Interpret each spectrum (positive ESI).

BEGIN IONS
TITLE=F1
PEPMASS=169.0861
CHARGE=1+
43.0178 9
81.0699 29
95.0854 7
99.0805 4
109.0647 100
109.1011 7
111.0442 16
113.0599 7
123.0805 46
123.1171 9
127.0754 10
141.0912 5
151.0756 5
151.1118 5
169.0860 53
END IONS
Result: Ion formula C9H13O3+; adduct and structure open. RT 684 s.

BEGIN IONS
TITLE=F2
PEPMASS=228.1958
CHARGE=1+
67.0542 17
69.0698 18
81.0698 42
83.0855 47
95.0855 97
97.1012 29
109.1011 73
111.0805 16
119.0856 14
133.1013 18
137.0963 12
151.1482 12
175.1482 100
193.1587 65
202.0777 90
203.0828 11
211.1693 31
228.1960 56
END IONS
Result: Ion formula C13H26NO2+; adduct and structure open. RT 687 s.

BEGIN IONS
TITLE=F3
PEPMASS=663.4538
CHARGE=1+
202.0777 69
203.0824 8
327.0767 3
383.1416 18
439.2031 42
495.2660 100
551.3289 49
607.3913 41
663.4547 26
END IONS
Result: Neutral losses: C4H8 (butene) to 607.3913. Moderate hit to Tris(2,4-di-tert-butylphenyl)phosphate, CC(C)(C)c1ccc(OP(=O)(Oc2ccc(C(C)(C)C)cc2C(C)(C)C)Oc2ccc(C(C)(C)C)cc2C(C)(C)C)c(C(C)(C)C)c1; C42H63O4P as [M+H]+. The formula is firmer than the structure. RT 692 s.

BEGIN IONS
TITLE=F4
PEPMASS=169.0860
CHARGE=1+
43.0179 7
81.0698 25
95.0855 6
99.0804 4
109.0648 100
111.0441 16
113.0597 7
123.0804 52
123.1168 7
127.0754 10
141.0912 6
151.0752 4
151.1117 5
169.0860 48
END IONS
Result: Ion formula C9H13O3+; adduct and structure open. RT 695 s.

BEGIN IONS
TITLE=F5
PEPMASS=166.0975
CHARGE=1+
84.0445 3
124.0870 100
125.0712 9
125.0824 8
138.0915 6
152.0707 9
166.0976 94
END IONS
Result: Likely formula C8H11N3O ([M+H]+, ion C8H12N3O+). Class: Organonitrogen compounds. RT 696 s.
Structure candidates for C8H11N3O [M+H]+, most likely first: N-(2,5-dimethylpyrimidin-4-yl)acetamide, CC(=O)Nc1nc(C)ncc1C (in silico) 8% | N-(2,6-dimethylpyrimidin-4-yl)acetamide, CC(=O)Nc1cc(C)nc(C)n1 (in silico) 6% | N-(4,6-dimethylpyrimidin-2-yl)acetamide, CC(=O)Nc1nc(C)cc(C)n1 6% | other 80%

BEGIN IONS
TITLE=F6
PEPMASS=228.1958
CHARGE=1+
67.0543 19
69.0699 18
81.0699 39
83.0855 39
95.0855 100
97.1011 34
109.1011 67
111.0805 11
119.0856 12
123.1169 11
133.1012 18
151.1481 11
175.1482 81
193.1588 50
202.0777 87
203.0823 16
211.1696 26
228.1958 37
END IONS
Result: Assigned ions: 175.1482 C13H19+, 95.0855 C7H11+. Ion formula C13H26NO2+; adduct and structure open. RT 699 s.

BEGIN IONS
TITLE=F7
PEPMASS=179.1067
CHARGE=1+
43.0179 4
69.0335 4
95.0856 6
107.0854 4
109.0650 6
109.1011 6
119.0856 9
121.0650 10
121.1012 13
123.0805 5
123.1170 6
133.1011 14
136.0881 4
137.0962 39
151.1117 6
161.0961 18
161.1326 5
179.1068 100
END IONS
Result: Peaks explained: 161.0961 C11H13O+, 137.0962 C9H13O+, 133.1011 C10H13+, 121.1012 C9H13+, 121.0650 C8H9O+, 119.0856 C9H11+. Ion formula C11H15O2+; adduct and structure open. Class: Organooxygen compounds. RT 700 s.

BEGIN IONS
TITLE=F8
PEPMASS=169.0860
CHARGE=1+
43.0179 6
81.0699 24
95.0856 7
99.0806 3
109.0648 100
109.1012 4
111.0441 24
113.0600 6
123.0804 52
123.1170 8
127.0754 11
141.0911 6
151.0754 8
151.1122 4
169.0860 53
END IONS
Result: Fragments: 123.0804 C8H11O+, 109.0648 C7H9O+. Likely formula C9H12O3 ([M+H]+, ion C9H13O3+). RT 703 s.
Structure candidates for C9H12O3 [M+H]+, most likely first: 3-methyl-2-(3-oxobutyl)-2H-furan-5-one, CC(=O)CCC1OC(=O)C=C1C 27% | 3,5-dimethyl-5-(2-oxopropyl)furan-2-one, CC(=O)CC1(C)C=C(C)C(=O)O1 14% | CC(=O)CCC1=C(C)COC1=O (in silico) 5% | other 54%

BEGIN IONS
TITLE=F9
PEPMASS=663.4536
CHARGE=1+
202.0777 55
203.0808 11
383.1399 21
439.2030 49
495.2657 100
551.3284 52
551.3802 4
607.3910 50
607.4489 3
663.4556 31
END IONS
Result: Formula C42H63O4P, ion [M+H]+. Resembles Tris(2,4-di-tert-butylphenyl)phosphate (CC(C)(C)c1ccc(OP(=O)(Oc2ccc(C(C)(C)C)cc2C(C)(C)C)Oc2ccc(C(C)(C)C)cc2C(C)(C)C)c(C(C)(C)C)c1) but not peak for peak; possibly an isomer. Class: Organic acids and derivatives > Organic phosphoric acids and derivatives. RT 704 s.

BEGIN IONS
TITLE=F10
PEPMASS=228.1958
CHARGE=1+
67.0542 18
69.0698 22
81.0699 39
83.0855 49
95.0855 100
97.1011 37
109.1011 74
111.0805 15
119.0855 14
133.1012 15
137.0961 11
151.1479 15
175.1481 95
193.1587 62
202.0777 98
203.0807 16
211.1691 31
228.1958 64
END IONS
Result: Fragment formulas: 175.1481 C13H19+, 109.1011 C8H13+, 95.0855 C7H11+. Ion formula C13H26NO2+; adduct and structure open. RT 705 s.

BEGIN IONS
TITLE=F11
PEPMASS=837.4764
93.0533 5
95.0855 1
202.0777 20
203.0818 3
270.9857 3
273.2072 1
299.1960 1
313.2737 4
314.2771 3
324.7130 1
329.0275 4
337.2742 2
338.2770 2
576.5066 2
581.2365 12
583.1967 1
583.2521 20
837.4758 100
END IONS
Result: Unassigned. RT 708 s.

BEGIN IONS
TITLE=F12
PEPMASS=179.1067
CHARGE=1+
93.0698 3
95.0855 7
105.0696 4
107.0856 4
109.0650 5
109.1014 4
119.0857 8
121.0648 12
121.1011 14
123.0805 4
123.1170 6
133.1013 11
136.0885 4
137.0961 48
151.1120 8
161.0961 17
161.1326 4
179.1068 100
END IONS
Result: Fragment formulas: 161.0961 C11H13O+, 137.0961 C9H13O+. Ion formula C11H15O2+; adduct and structure open. Class: Organooxygen compounds. RT 708 s.

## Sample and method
Listed for the study as a whole: Synechococcus, environmental samples
Acquired on: Orbitrap Exploris 480
Run details: method: Pos mode, MS2, Orbitrap Exploris 480, C18; material: DOM extract with medium algal extract (15 ug)
Title: DOM Interlab Ring Trial LCMS - Lab 26
